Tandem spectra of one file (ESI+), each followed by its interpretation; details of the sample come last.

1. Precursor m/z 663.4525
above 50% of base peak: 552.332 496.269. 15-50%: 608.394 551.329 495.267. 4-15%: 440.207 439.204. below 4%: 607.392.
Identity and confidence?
[M+H]+ of C42H63O4P. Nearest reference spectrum Tris(2,4-di-tert-butylphenyl)phosphate, CC(C)(C)c1ccc(OP(=O)(Oc2ccc(C(C)(C)C)cc2C(C)(C)C)Oc2ccc(C(C)(C)C)cc2C(C)(C)C)c(C(C)(C)C)c1; the fit is partial, so an isomer is as likely. tR 1256 s.
Peak formulas, by exact mass: 607.392: C38H56O4P+ (loss of C4H8) | 551.329: C34H48O4P+ | 495.267: C30H40O4P+ | 439.204: C26H32O4P+

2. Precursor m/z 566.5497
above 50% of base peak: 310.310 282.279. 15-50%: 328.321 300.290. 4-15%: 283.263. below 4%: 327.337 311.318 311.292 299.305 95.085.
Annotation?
C36H72NO3+; most likely C36H71NO3 as [M+H]+. No structure assigned. tR 1408 s.
Peak formulas, by exact mass: 328.321: C20H42NO2+ | 310.310: C20H40NO+ | 300.290: C18H38NO2+ | 283.263: C18H35O2+ | 282.279: C18H36NO+
Chance of each structure for C36H71NO3 [M+H]+: N-hexadecanoyl-N-(2-hydroxyethyl)octadecanamide, CCCCCCCCCCCCCCCCCC(=O)N(CCO)C(=O)CCCCCCCCCCCCCCC, p=6% | CCCCCCCCCCCCCCCCCC(=O)NCCOC(=O)CCCCCCCCCCCCCCC (in silico), p=3% | CCCCCCCCCCCCCCCCCC(=O)OCCNC(=O)CCCCCCCCCCCCCCC (in silico), p=3% | something else, p=88%

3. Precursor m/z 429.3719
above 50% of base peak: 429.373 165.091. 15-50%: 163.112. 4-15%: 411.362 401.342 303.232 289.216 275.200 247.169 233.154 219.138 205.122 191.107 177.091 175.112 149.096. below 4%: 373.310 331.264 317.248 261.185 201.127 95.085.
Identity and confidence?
Composition C29H49O2+; not identified further. tR 1128 s.
Peak formulas, by exact mass: 429.373: precursor | 411.362: C29H47O+ (loss of H2O) | 401.342: C27H45O2+ (loss of C2H4) | 303.232: C20H31O2+ | 289.216: C19H29O2+ | 275.200: C18H27O2+ | 247.169: C16H23O2+ | 233.154: C15H21O2+ | 219.138: C14H19O2+ | 205.122: C13H17O2+ | 191.107: C12H15O2+ | 177.091: C11H13O2+ | 175.112: C12H15O+ | 165.091: C10H13O2+ | 163.112: C11H15O+ | 149.096: C10H13O+
Chance of each structure for C29H48O2 [M+H]+: Cc1c(C)c2c(c(C)c1O)C=CC(C)(CCCC(C)CCCC(C)CCCC(C)C)O2, p=27% | C=C(C)C(CCC(C)CCCC(C)C)CCC1(C)CCc2c(C)c(O)c(C)c(C)c2O1, p=4% | something else, p=69%

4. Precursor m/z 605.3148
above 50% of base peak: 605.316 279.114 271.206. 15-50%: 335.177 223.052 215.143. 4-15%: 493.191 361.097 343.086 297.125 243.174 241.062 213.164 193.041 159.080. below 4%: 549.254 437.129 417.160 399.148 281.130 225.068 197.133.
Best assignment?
Bis (2,4-di-tert-butylphenyl) pentaerythritol diphosphite, C33H50O6P2, [M+H]+, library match (level 2). SMILES CC(C)(C)c1ccc(OP2OCC3(CO2)COP(Oc2ccc(C(C)(C)C)cc2C(C)(C)C)OC3)c(C(C)(C)C)c1 No standard was run, so an isomer is possible. tR 1219 s.
Peak formulas, by exact mass: 605.316: precursor | 271.206: C19H27O+ | 243.174: C17H23O+ | 215.143: C15H19O+ | 213.164: C16H21+ | 159.080: C11H11O+

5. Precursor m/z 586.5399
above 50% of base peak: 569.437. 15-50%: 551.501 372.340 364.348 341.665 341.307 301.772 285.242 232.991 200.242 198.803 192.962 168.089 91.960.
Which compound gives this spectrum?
diacylglycerol; DG 14:0_18:0; C35H68O5; [M+NH4]+. tR 1389 s.
Peak formulas, by exact mass: 551.501: C35H67O4+ (loss of H2O + NH3) | 341.307: C21H41O3+ | 285.242: C17H33O3+

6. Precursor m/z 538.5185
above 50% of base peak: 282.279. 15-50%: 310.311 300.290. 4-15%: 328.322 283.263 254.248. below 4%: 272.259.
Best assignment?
C34H68NO3+; most likely C34H67NO3 as [M+H]+. No structure assigned. Likely class: Fatty Acyls. tR 1328 s.
Peak formulas, by exact mass: 328.322: C20H42NO2+ | 310.311: C20H40NO+ | 300.290: C18H38NO2+ | 283.263: C18H35O2+ | 282.279: C18H36NO+ | 254.248: C16H32NO+
Chance of each structure for C34H67NO3 [M+H]+: 2-(hexadecanoylamino)ethyl hexadecanoate, CCCCCCCCCCCCCCCC(=O)NCCOC(=O)CCCCCCCCCCCCCCC, p=25% | N-hexadecanoyl-N-(2-hydroxyethyl)hexadecanamide, CCCCCCCCCCCCCCCC(=O)N(CCO)C(=O)CCCCCCCCCCCCCCC, p=6% | something else, p=69%

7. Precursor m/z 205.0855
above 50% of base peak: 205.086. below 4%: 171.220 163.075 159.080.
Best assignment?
Composition C12H13O3+; not identified further. tR 1169 s.
Peak formulas, by exact mass: 205.086: precursor | 163.075: C10H11O2+ (loss of C2H2O) | 159.080: C11H11O+ (loss of CH2O2)
Chance of each structure for C12H12O3 [M+H]+: 4-methoxy-2-phenyl-2,3-dihydropyran-6-one, COC1=CC(=O)OC(c2ccccc2)C1, p=7% | 1-(6-hydroxy-2,3-dimethyl-1-benzofuran-5-yl)ethanone, CC(=O)c1cc2c(C)c(C)oc2cc1O, p=3% | 1-(6-hydroxy-3,7-dimethyl-1-benzofuran-5-yl)ethanone, CC(=O)c1cc2c(C)coc2c(C)c1O, p=3% | something else, p=87%

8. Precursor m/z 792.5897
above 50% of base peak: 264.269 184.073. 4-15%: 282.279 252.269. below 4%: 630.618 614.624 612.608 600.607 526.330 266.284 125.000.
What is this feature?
Lipid: PC O-38:6 (C46H82NO7P, [M+H]+). tR 1182 s.
Peak formulas, by exact mass: 282.279: C18H36NO+ | 264.269: C18H34N+ | 252.269: C17H34N+ | 184.073: C5H15NO4P+

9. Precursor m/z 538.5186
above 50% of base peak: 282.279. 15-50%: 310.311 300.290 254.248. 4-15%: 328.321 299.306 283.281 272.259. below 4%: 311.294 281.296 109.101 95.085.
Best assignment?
C34H68NO3+; most likely C34H67NO3 as [M+H]+. No structure assigned. Likely class: Fatty Acyls. tR 1338 s.
Peak formulas, by exact mass: 328.321: C20H42NO2+ | 310.311: C20H40NO+ | 300.290: C18H38NO2+ | 282.279: C18H36NO+ | 272.259: C16H34NO2+ | 254.248: C16H32NO+
Chance of each structure for C34H67NO3 [M+H]+: 2-(hexadecanoylamino)ethyl hexadecanoate, CCCCCCCCCCCCCCCC(=O)NCCOC(=O)CCCCCCCCCCCCCCC, p=25% | N-hexadecanoyl-N-(2-hydroxyethyl)hexadecanamide, CCCCCCCCCCCCCCCC(=O)N(CCO)C(=O)CCCCCCCCCCCCCCC, p=6% | something else, p=69%

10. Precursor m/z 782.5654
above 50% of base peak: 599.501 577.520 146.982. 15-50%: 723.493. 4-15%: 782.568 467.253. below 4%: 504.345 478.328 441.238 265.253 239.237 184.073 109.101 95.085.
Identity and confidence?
Lipid PC 34:1 (C42H82NO8P, [M+Na]+); chains and positions are not fixed. tR 1210 s.
Peak formulas, by exact mass: 782.568: precursor | 723.493: C39H73NaO8P+ (loss of C3H9N) | 467.253: C23H41NaO6P+ | 146.982: C2H5NaO4P+

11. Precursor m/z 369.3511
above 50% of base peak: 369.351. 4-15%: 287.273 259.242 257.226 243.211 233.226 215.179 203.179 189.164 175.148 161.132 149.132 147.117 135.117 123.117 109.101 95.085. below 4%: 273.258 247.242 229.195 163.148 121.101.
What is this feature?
Composition C27H45+; not identified further. tR 1653 s.
Peak formulas, by exact mass: 369.351: precursor | 287.273: C21H35+ (loss of C6H10) | 273.258: C20H33+ (loss of C7H12) | 259.242: C19H31+ | 257.226: C19H29+ | 247.242: C18H31+ | 243.211: C18H27+ | 233.226: C17H29+ | 229.195: C17H25+ | 215.179: C16H23+ | 203.179: C15H23+ | 189.164: C14H21+ | 175.148: C13H19+ | 163.148: C12H19+ | 161.132: C12H17+ | 149.132: C11H17+ | 147.117: C11H15+ | 135.117: C10H15+ | 123.117: C9H15+ | 121.101: C9H13+ | 109.101: C8H13+ | 95.085: C7H11+

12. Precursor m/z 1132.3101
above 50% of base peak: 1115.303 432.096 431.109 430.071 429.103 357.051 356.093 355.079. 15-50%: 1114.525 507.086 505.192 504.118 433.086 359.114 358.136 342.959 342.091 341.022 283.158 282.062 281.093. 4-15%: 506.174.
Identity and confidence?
No confident match or formula. tR 1526 s.

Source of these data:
Organism or sample type: Homo sapiens
MS platform: LTQ Velos ETD
Preparation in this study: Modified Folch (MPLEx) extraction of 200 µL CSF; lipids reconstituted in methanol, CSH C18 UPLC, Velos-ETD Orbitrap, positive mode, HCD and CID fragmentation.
Method: lipidomics LC-MS/MS positive mode
Clinical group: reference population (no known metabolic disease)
Material: cerebrospinal fluid
Data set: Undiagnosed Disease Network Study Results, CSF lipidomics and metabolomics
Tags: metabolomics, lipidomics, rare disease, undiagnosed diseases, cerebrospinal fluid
